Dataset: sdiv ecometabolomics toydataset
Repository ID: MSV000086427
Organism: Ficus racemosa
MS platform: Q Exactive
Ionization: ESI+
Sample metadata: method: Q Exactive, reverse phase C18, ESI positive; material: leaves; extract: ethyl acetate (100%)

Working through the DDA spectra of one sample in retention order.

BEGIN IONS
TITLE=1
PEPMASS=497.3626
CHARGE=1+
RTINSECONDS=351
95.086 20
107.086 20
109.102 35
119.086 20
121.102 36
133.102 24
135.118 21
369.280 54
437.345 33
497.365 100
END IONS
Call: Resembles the [M+H]+ spectrum of a known compound (CC(=CCCC(C)C1CCC2(C)C3=CCC4C(C)(C)C(=O)CCC4(C)C3CCC12C)C(=O)O, m/z 455.3520); the precursor differs by +C2H2O. So [M+H]+ of C32H48O4. The link is tentative.
Peak assignments: 95.086 C7H11+; 107.086 C8H11+; 109.102 C8H13+; 119.086 C9H11+; 135.118 C10H15+; 437.345 C30H45O2+ (loss of C2H4O2); 497.365 C32H49O4+ (precursor)

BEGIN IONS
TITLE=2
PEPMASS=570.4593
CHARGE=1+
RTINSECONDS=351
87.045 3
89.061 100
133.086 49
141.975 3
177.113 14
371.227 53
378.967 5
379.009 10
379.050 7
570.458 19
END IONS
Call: Likely formula C29H60O9 ([M+NH4]+, ion C29H64NO9+). Likely class: Organooxygen compounds.
Peak assignments: 89.061 C4H9O2+; 177.113 C8H17O4+; 570.458 C29H64NO9+ (precursor)
Candidates for C29H60O9 [M+NH4]+, with the chance of each: CCCCCCCCCCCC(C)OCCOCCOCCOCCOCCOCCOCCOCCO: 0.26; CCCCCCCCCCCCCOCCOCCOCCOCCOCCOCCOCCOCCO: 0.14; CCCCCCCCCCC(CC)OCCOCCOCCOCCOCCOCCOCCOCCO (in silico): 0.04; CCCCCCC(CCCCCC)OCCOCCOCCOCCOCCOCCOCCOCCO (in silico): 0.03; other: 0.53

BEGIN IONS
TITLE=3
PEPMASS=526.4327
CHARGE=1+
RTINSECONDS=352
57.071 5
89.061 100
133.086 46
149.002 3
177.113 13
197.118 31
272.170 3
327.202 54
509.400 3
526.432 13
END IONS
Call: Likely formula C27H56O8 ([M+NH4]+, ion C27H60NO8+).
Peak assignments: 57.071 C4H9+; 197.118 C11H17O3+; 327.202 C14H31O8+; 526.432 C27H60NO8+ (precursor)
Candidates for C27H56O8 [M+NH4]+, with the chance of each: CCCCCCCCCCCCCOCCOCCOCCOCCOCCOCCOCCO: 0.19; CCCCCCCCCCCC(C)OCCOCCOCCOCCOCCOCCOCCO (in silico): 0.10; other: 0.71

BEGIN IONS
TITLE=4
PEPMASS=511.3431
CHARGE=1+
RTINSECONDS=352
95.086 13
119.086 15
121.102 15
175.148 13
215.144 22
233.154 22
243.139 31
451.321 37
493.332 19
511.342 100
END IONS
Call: The ion is C32H47O5+.
Peak assignments: 95.086 C7H11+; 119.086 C9H11+; 175.148 C13H19+; 215.144 C15H19O+; 233.154 C15H21O2+; 243.139 C16H19O2+; 451.321 C30H43O3+ (loss of C2H4O2); 493.332 C32H45O4+ (loss of H2O); 511.342 C32H47O5+ (precursor)

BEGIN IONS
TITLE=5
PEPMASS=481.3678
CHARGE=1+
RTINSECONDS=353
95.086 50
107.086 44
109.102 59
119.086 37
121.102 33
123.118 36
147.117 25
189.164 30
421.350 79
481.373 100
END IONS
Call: The ion is C32H49O3+.
Peak assignments: 95.086 C7H11+; 107.086 C8H11+; 109.102 C8H13+; 119.086 C9H11+; 123.118 C9H15+; 147.117 C11H15+; 189.164 C14H21+; 421.350 C30H45O+ (loss of C2H4O2); 481.373 C32H49O3+ (precursor)

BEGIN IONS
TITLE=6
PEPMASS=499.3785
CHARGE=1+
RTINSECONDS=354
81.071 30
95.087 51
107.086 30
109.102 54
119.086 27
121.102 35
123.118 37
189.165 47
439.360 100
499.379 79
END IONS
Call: The ion is C32H51O4+.
Peak assignments: 81.071 C6H9+; 95.087 C7H11+; 107.086 C8H11+; 109.102 C8H13+; 119.086 C9H11+; 123.118 C9H15+; 189.165 C14H21+; 439.360 C30H47O2+ (loss of C2H4O2); 499.379 C32H51O4+ (precursor)

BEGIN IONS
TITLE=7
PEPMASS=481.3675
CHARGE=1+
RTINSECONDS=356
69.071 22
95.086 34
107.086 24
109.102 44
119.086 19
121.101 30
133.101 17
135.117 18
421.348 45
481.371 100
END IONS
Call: Level 3: related to the [M+H-H2O]+ ion of methyl betulonate, C=C(C)C1CCC2(C(=O)OC)CCC3(C)C(CCC4C5(C)CCC(=O)C(C)(C)C5CCC43C)C12, with +CH2O (+30.0106 Da). Ion formula C32H49O3+. The formula is firmer than the structure.
Peak assignments: 69.071 C5H9+; 95.086 C7H11+; 107.086 C8H11+; 109.102 C8H13+; 119.086 C9H11+; 135.117 C10H15+; 421.348 C30H45O+ (loss of C2H4O2); 481.371 C32H49O3+ (precursor)

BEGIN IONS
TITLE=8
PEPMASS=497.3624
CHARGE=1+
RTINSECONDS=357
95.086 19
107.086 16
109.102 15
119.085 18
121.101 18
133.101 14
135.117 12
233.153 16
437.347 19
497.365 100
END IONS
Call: The ion is C32H49O4+. Likely class: Prenol lipids.
Peak assignments: 95.086 C7H11+; 107.086 C8H11+; 109.102 C8H13+; 119.085 C9H11+; 135.117 C10H15+; 497.365 C32H49O4+ (precursor)

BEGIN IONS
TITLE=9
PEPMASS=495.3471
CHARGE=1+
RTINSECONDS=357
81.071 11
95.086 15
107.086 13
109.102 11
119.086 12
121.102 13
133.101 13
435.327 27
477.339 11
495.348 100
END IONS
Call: The ion is C32H47O4+.
Peak assignments: 81.071 C6H9+; 95.086 C7H11+; 107.086 C8H11+; 109.102 C8H13+; 119.086 C9H11+; 435.327 C30H43O2+ (loss of C2H4O2); 477.339 C32H45O3+ (loss of H2O); 495.348 C32H47O4+ (precursor)

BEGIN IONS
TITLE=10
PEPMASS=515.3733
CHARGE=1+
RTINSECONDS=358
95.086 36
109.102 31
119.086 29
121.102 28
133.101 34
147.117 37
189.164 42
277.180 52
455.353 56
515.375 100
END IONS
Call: The ion is C32H51O5+. Likely class: Prenol lipids.
Peak assignments: 95.086 C7H11+; 109.102 C8H13+; 119.086 C9H11+; 147.117 C11H15+; 189.164 C14H21+; 455.353 C30H47O3+ (loss of C2H4O2); 515.375 C32H51O5+ (precursor)

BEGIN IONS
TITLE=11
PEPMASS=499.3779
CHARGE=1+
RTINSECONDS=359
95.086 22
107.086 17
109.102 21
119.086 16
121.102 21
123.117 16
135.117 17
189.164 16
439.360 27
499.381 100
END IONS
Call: The ion is C32H51O4+. Likely class: Prenol lipids.
Peak assignments: 95.086 C7H11+; 107.086 C8H11+; 109.102 C8H13+; 119.086 C9H11+; 123.117 C9H15+; 135.117 C10H15+; 189.164 C14H21+; 439.360 C30H47O2+ (loss of C2H4O2); 499.381 C32H51O4+ (precursor)

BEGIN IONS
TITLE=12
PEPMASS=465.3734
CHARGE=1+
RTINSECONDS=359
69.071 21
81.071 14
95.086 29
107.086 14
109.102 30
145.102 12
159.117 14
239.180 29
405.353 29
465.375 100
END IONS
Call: The ion is C32H49O2+.
Peak assignments: 69.071 C5H9+; 81.071 C6H9+; 95.086 C7H11+; 107.086 C8H11+; 109.102 C8H13+; 145.102 C11H13+; 159.117 C12H15+; 239.180 C18H23+; 405.353 C30H45+ (loss of C2H4O2); 465.375 C32H49O2+ (precursor)
